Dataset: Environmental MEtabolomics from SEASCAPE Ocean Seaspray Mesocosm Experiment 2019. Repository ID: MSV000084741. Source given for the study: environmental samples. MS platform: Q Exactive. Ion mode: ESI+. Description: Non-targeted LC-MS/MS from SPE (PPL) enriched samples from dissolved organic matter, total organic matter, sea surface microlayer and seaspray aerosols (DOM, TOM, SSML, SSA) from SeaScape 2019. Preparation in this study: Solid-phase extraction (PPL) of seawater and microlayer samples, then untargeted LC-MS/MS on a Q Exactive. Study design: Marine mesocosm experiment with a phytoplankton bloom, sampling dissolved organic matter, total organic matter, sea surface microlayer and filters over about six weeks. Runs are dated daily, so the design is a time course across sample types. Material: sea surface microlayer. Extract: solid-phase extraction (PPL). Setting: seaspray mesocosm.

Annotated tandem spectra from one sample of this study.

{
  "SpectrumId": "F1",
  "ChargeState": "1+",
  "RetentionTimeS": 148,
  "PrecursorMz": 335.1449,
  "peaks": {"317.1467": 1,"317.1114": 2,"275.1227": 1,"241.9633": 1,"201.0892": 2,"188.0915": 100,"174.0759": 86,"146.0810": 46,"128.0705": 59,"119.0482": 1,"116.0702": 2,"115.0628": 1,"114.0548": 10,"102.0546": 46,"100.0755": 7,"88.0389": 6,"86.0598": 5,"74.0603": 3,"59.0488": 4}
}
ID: Ion C13H23N2O8+, likely [M+H]+ of C13H22N2O8; structure open. Class: Carboxylic acids and derivatives. Confidence 0.99.
Structure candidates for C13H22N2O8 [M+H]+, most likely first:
0.31 COC(=O)CN(CCN(CC(=O)OC)CC(=O)OC)CC(=O)O
0.69 none of these
Peak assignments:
86.0598: C4H8NO+
88.0389: C3H6NO2+
100.0755: C5H10NO+
102.0546: C4H8NO2+
114.0548: C5H8NO2+
128.0705: C6H10NO2+
146.0810: C6H12NO3+
174.0759: C7H12NO4+
188.0915: C8H14NO4+

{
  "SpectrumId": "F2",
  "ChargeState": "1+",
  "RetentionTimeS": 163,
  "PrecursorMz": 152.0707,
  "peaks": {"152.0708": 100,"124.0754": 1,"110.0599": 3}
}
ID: The ion is C8H10NO2+. Confidence 1.00.
Structure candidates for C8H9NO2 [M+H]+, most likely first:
0.14 Acetaminophen, CC(=O)Nc1ccc(O)cc1
0.86 none of these
Peak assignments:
110.0599: C6H8NO+ (loss of C2H2O)
124.0754: C7H10NO+ (loss of CO)
152.0708: C8H10NO2+ (precursor)

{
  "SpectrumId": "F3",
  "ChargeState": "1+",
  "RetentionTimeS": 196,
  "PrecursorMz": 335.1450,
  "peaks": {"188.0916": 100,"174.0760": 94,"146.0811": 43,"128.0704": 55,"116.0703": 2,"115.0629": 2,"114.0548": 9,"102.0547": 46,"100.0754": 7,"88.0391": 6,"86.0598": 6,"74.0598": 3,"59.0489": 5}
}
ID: Ion C13H23N2O8+, likely [M+H]+ of C13H22N2O8; structure open. Class: Carboxylic acids and derivatives. Confidence 0.99.
Structure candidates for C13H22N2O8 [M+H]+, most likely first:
0.31 COC(=O)CN(CCN(CC(=O)OC)CC(=O)OC)CC(=O)O
0.69 none of these
Peak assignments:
59.0489: C3H7O+
86.0598: C4H8NO+
88.0391: C3H6NO2+
100.0754: C5H10NO+
102.0547: C4H8NO2+
114.0548: C5H8NO2+
128.0704: C6H10NO2+
146.0811: C6H12NO3+
174.0760: C7H12NO4+
188.0916: C8H14NO4+

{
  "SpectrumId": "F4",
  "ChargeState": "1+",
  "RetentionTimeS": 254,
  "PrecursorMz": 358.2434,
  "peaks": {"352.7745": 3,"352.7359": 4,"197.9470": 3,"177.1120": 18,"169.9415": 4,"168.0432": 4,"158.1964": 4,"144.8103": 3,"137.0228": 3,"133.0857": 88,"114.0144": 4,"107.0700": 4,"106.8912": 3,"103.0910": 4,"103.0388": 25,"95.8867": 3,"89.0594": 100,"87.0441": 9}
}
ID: Ion C15H36NO8+, likely [M+NH4]+ of C15H32O8; structure open. Class: Organooxygen compounds. Confidence 0.95.
Structure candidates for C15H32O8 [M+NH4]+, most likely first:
0.30 COCCOCCOCCOCCOCCOCCOCCO
0.19 OCCCOCCOCCOCCOCCOCCOCCO
0.17 CC(O)COCCOCCOCCOCCOCCOCCO
0.03 CC(CO)OCCOCCOCCOCCOCCOCCO (in silico)
0.31 none of these
Peak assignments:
87.0441: C4H7O2+
89.0594: C4H9O2+
103.0388: C4H7O3+
133.0857: C6H13O3+
177.1120: C8H17O4+

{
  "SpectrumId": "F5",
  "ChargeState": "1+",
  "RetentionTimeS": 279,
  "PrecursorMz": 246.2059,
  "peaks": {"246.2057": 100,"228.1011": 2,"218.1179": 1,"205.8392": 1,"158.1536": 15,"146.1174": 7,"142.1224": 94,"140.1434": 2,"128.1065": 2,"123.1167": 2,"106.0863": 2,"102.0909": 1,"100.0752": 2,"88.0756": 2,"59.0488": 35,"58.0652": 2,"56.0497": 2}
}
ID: The ion is C13H28NO3+. Confidence 0.99.
Peak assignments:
59.0488: C3H7O+
142.1224: C8H16NO+
146.1174: C7H16NO2+
158.1536: C9H20NO+ (loss of C4H8O2)
246.2057: C13H28NO3+ (precursor)

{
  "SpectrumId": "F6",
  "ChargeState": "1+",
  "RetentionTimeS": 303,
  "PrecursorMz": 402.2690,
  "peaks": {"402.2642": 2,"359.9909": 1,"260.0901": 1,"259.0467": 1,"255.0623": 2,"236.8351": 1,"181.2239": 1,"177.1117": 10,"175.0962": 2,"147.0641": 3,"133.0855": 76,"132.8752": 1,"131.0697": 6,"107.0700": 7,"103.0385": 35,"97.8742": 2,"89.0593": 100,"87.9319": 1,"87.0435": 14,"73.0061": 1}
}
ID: Ion C17H40NO9+, likely [M+NH4]+ of C17H36O9; structure open. Class: Organooxygen compounds. Confidence 0.98.
Structure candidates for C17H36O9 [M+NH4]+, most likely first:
0.23 COCCOCCOCCOCCOCCOCCOCCOCCO
0.06 OCCOCCOCCOCCCOCCOCCOCCOCCO (in silico)
0.03 OCCOCCOCCCOCCOCCOCCOCCOCCO (in silico)
0.68 none of these
Peak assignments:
87.0435: C4H7O2+
89.0593: C4H9O2+
103.0385: C4H7O3+
107.0700: C4H11O3+
131.0697: C6H11O3+
133.0855: C6H13O3+
177.1117: C8H17O4+
402.2642: C17H40NO9+ (precursor)

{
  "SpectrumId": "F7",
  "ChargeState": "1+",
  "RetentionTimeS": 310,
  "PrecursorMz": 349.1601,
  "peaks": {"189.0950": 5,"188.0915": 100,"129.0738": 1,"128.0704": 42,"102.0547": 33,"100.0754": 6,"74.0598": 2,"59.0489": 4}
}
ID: Ion C14H25N2O8+, likely [M+H]+ of C14H24N2O8; structure open. Class: Carboxylic acids and derivatives. Confidence 0.98.
Structure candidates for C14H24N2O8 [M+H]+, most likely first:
0.30 O=C(O)CCN(CCC(=O)O)CCN(CCC(=O)O)CCC(=O)O
0.27 COC(=O)CN(CCN(CC(=O)OC)CC(=O)OC)CC(=O)OC
0.43 none of these
Peak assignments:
100.0754: C5H10NO+
102.0547: C4H8NO2+
128.0704: C6H10NO2+
188.0915: C8H14NO4+

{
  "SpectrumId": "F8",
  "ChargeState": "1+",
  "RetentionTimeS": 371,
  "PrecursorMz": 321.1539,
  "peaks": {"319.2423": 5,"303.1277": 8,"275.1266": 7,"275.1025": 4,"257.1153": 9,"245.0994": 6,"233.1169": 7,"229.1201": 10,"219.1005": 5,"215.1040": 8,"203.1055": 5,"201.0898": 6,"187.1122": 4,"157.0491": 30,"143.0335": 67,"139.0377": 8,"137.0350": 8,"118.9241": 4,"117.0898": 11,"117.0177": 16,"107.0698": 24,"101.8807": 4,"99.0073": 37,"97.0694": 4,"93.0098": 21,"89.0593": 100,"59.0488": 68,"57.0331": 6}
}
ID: Ion C14H25O8+, likely [M+H]+ of C14H24O8; structure open. Confidence 0.91.
Structure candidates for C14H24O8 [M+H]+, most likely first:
0.18 bis[2-(2-methoxyethoxy)ethyl] (Z)-but-2-enedioate, COCCOCCOC(=O)C=CC(=O)OCCOCCOC
0.82 none of these
Peak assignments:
57.0331: C3H5O+
59.0488: C3H7O+
89.0593: C4H9O2+
99.0073: C4H3O3+
107.0698: C4H11O3+
117.0177: C4H5O4+
117.0898: C6H13O2+
143.0335: C6H7O4+
157.0491: C7H9O4+
187.1122: C13H15O+
201.0898: C13H13O2+
203.1055: C13H15O2+
219.1005: C13H15O3+

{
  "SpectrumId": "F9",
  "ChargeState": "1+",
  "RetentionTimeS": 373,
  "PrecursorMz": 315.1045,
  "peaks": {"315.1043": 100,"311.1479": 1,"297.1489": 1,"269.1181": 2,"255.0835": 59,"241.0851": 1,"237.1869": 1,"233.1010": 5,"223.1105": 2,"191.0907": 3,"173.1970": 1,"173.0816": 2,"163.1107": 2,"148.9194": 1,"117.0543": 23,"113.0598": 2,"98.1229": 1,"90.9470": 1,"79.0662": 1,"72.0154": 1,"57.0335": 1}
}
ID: Ion C12H20NaO8+, likely [M+Na]+ of C12H20O8; structure open. Class: Glycerolipids. Confidence 0.99.
Structure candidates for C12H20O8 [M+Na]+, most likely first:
0.33 [3-(2,3-diacetyloxypropoxy)-2-hydroxypropyl] acetate, CC(=O)OCC(O)COCC(COC(C)=O)OC(C)=O
0.16 CC(=O)OCC(COCC(CO)OC(C)=O)OC(C)=O
0.09 [2-(2,3-diacetyloxypropoxy)-3-hydroxypropyl] acetate, CC(=O)OCC(CO)OCC(COC(C)=O)OC(C)=O
0.03 [3-acetyloxy-2-(2-acetyloxy-1-methoxyethoxy)propyl] acetate, COC(COC(C)=O)OC(COC(C)=O)COC(C)=O
0.39 none of these
Peak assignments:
117.0543: C5H9O3+
191.0907: C8H15O5+
233.1010: C10H17O6+ (loss of C2H3NaO2)
255.0835: C10H16NaO6+ (loss of C2H4O2)
315.1043: C12H20NaO8+ (precursor)

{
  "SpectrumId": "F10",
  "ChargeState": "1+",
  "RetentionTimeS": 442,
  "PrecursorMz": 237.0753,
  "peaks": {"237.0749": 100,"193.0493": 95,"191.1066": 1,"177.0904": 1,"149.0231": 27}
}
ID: The ion is C12H13O5+. Confidence 0.97.
Structure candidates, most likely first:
0.25 Bis(2-Hydroxyethyl) terephthalate, O=C(OCCO)c1ccc(C(=O)OCCO)cc1 as [M+H-H2O]+
0.08 O=C1OCCOCCOC(=O)c2ccccc21 as [M+H]+
0.07 O=C1OCCOCCOC(=O)c2cccc1c2 as [M+H]+
0.07 O=C1OCCOCCOC(=O)c2ccc1cc2 as [M+H]+
0.53 none of these
Peak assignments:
149.0231: C8H5O3+ (loss of C4H8O2)
193.0493: C10H9O4+ (loss of C2H4O)
237.0749: C12H13O5+ (precursor)

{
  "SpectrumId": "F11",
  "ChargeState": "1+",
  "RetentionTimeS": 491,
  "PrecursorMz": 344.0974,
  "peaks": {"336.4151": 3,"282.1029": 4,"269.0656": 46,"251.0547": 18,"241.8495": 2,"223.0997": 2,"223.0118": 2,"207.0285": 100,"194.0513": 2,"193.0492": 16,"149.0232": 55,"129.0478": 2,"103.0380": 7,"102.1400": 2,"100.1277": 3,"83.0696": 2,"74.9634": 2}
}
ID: The ion is C14H18NO9+. Class: Benzene and substituted derivatives. Confidence 0.95.
Peak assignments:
103.0380: C4H7O3+
149.0232: C8H5O3+
193.0492: C10H9O4+
207.0285: C10H7O5+
251.0547: C12H11O6+ (loss of C2H7NO3)
269.0656: C12H13O7+ (loss of C2H5NO2)

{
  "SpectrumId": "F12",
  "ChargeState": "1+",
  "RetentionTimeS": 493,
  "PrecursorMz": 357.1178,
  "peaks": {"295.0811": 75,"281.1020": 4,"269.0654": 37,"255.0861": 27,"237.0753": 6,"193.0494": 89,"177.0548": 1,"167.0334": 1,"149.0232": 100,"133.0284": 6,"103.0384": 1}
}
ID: Ion C16H21O9+, likely [M+H]+ of C16H20O9; structure open. Class: Benzene and substituted derivatives. Confidence 0.98.
Peak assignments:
133.0284: C8H5O2+
149.0232: C8H5O3+
193.0494: C10H9O4+
237.0753: C12H13O5+
255.0861: C12H15O6+
269.0654: C12H13O7+ (loss of C4H8O2)
281.1020: C14H17O6+ (loss of C2H4O3)
295.0811: C14H15O7+ (loss of C2H6O2)

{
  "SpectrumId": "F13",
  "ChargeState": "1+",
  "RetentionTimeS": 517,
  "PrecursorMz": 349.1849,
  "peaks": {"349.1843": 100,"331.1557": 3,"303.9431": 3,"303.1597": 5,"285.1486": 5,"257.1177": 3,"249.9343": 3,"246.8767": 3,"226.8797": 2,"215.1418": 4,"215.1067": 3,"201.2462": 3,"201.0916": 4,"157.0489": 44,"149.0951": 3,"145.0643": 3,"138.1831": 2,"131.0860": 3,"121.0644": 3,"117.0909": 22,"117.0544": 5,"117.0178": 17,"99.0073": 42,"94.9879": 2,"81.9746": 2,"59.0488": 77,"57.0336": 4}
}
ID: Ion C16H29O8+, likely [M+H]+ of C16H28O8; structure open. Class: Fatty Acyls. Confidence 0.96.
Peak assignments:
57.0336: C3H5O+
59.0488: C3H7O+
99.0073: C4H3O3+
117.0178: C4H5O4+
117.0544: C5H9O3+
117.0909: C6H13O2+
157.0489: C7H9O4+
201.0916: C13H13O2+
215.1418: C15H19O+
349.1843: C16H29O8+ (precursor)

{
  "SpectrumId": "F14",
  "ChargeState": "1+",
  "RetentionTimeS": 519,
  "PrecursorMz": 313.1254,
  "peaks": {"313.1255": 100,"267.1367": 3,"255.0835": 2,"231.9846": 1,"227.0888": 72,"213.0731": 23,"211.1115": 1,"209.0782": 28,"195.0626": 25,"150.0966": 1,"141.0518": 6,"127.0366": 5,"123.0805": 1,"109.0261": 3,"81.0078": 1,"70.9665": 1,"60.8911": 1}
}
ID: Ion C13H22NaO7+, likely [M+Na]+ of C13H22O7; structure open. Confidence 0.99.
Structure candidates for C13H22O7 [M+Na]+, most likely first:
0.13 COC(=O)CC(C)OC(=O)CC(C)OC(=O)CC(C)O
0.87 none of these
Peak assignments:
127.0366: C4H8NaO3+
141.0518: C5H10NaO3+
195.0626: C8H12NaO4+
209.0782: C9H14NaO4+
213.0731: C8H14NaO5+
227.0888: C9H16NaO5+ (loss of C4H6O2)
313.1255: C13H22NaO7+ (precursor)

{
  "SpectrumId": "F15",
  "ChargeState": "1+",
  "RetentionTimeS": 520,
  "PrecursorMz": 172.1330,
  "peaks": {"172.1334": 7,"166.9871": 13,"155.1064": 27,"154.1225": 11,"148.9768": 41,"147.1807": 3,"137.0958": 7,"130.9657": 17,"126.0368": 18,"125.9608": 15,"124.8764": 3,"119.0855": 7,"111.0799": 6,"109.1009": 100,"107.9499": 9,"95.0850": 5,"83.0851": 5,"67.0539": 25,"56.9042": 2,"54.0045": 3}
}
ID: The ion is C9H18NO2+. Class: Lactones. Confidence 1.00.
Peak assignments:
67.0539: C5H7+
83.0851: C6H11+ (loss of C3H7NO2)
95.0850: C7H11+ (loss of C2H7NO2)
109.1009: C8H13+ (loss of CH5NO2)
111.0799: C7H11O+ (loss of C2H7NO)
119.0855: C9H11+ (loss of 2 H2O + NH3)
137.0958: C9H13O+ (loss of H2O + NH3)
154.1225: C9H16NO+ (loss of H2O)
155.1064: C9H15O2+ (loss of NH3)
172.1334: C9H18NO2+ (precursor)

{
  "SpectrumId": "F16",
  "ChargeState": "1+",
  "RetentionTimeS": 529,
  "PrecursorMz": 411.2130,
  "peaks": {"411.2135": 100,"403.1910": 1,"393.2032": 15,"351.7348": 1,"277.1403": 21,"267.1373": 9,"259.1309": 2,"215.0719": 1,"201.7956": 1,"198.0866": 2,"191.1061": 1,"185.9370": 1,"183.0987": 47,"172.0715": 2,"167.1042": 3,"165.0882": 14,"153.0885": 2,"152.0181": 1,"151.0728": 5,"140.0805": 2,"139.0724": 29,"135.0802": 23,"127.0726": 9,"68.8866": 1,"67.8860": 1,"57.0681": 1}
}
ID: Ion C21H27N6O3+, likely [M+H]+ of C21H26N6O3; structure open. Class: Benzene and substituted derivatives. Confidence 0.92.
Structure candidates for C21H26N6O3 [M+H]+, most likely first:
0.21 CC(C)(c1ccc(O)cc1)c1ccc(OCC(O)CNc2nc(N)nc(N)n2)cc1 (in silico)
0.79 none of these
Peak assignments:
135.0802: C9H11O+
165.0882: C6H9N6+
167.1042: C6H11N6+
183.0987: C6H11N6O+
198.0866: C8H12N3O3+
277.1403: C12H17N6O2+
393.2032: C21H25N6O2+ (loss of H2O)
411.2135: C21H27N6O3+ (precursor)

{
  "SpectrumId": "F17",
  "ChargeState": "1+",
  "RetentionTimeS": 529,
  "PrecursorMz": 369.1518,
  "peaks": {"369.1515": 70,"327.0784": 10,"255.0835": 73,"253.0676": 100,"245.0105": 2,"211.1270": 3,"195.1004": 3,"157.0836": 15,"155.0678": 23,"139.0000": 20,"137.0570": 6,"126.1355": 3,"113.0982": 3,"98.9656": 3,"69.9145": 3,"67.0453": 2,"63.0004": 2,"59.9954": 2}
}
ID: Ion C16H26NaO8+, likely [M+Na]+ of C16H26O8; structure open. Confidence 0.99.
Peak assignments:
137.0570: C6H10NaO2+
139.0000: C4H4NaO4+
155.0678: C6H12NaO3+
157.0836: C6H14NaO3+
253.0676: C10H14NaO6+
255.0835: C10H16NaO6+
369.1515: C16H26NaO8+ (precursor)

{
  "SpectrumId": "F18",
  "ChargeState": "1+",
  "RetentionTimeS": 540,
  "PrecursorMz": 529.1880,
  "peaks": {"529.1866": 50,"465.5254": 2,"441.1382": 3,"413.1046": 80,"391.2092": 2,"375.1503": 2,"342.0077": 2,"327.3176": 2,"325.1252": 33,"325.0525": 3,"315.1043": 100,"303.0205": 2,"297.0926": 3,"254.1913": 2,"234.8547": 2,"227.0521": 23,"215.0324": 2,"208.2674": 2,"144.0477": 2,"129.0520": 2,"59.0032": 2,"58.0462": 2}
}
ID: Ion C22H34NaO13+, likely [M+Na]+ of C22H34O13; structure open. Class: Carboxylic acids and derivatives. Confidence 0.97.
Peak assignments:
227.0521: C8H12NaO6+
315.1043: C12H20NaO8+
325.1252: C14H22NaO7+
413.1046: C16H22NaO11+
529.1866: C22H34NaO13+ (precursor)

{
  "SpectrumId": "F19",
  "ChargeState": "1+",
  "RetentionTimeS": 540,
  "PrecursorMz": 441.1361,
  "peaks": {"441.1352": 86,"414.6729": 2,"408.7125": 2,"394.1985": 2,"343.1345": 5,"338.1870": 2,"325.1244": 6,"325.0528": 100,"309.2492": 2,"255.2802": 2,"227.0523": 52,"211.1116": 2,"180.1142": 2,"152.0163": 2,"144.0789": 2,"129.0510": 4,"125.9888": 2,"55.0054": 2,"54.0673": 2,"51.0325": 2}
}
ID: Ion C18H26NaO11+, likely [M+Na]+ of C18H26O11; structure open. Class: Carboxylic acids and derivatives. Confidence 0.96.
Peak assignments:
227.0523: C8H12NaO6+
325.0528: C12H14NaO9+
325.1244: C14H22NaO7+
343.1345: C14H24NaO8+ (loss of C4H2O3)
441.1352: C18H26NaO11+ (precursor)

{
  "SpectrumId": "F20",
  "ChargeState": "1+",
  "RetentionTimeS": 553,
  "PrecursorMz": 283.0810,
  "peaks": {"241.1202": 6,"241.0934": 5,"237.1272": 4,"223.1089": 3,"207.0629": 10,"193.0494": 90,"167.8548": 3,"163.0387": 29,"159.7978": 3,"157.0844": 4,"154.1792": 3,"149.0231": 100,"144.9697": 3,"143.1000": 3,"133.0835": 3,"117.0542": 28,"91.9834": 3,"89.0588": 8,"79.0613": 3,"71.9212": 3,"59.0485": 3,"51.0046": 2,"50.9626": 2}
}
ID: Ion C13H15O7+, likely [M+H]+ of C13H14O7; structure open. Class: Benzene and substituted derivatives. Confidence 0.94.
Peak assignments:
89.0588: C4H9O2+
117.0542: C5H9O3+
149.0231: C8H5O3+
163.0387: C9H7O3+
193.0494: C10H9O4+ (loss of C3H6O3)

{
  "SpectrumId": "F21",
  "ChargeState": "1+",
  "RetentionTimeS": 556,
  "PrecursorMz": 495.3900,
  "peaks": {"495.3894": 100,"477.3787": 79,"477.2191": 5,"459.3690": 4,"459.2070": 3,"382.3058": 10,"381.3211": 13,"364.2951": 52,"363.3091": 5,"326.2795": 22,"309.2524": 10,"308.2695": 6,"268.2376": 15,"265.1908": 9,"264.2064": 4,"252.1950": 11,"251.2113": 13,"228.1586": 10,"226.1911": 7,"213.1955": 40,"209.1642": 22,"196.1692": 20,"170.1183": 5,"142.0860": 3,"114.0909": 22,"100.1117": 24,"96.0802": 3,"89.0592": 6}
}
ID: Ion C27H51N4O4+, likely [M+H]+ of C27H50N4O4; structure open. Class: Lactams. Confidence 0.88.
Peak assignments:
96.0802: C6H10N+
100.1117: C6H14N+
114.0909: C6H12NO+
142.0860: C7H12NO2+
196.1692: C12H22NO+
209.1642: C12H21N2O+
213.1955: C12H25N2O+
226.1911: C12H24N3O+
228.1586: C12H22NO3+
251.2113: C15H27N2O+
252.1950: C15H26NO2+
264.2064: C15H26N3O+
265.1908: C15H25N2O2+
268.2376: C15H30N3O+
308.2695: C18H34N3O+
309.2524: C18H33N2O2+
326.2795: C18H36N3O2+
364.2951: C21H38N3O2+
381.3211: C21H41N4O2+
382.3058: C21H40N3O3+
459.3690: C27H47N4O2+ (loss of 2 H2O)
477.3787: C27H49N4O3+ (loss of H2O)
495.3894: C27H51N4O4+ (precursor)

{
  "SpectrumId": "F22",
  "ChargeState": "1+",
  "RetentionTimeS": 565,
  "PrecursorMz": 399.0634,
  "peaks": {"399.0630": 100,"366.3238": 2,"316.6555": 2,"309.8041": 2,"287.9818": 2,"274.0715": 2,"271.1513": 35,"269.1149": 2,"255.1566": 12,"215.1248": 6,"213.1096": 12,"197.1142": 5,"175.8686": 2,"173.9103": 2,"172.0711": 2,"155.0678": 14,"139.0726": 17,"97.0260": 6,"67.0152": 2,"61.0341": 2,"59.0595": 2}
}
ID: Not annotated.
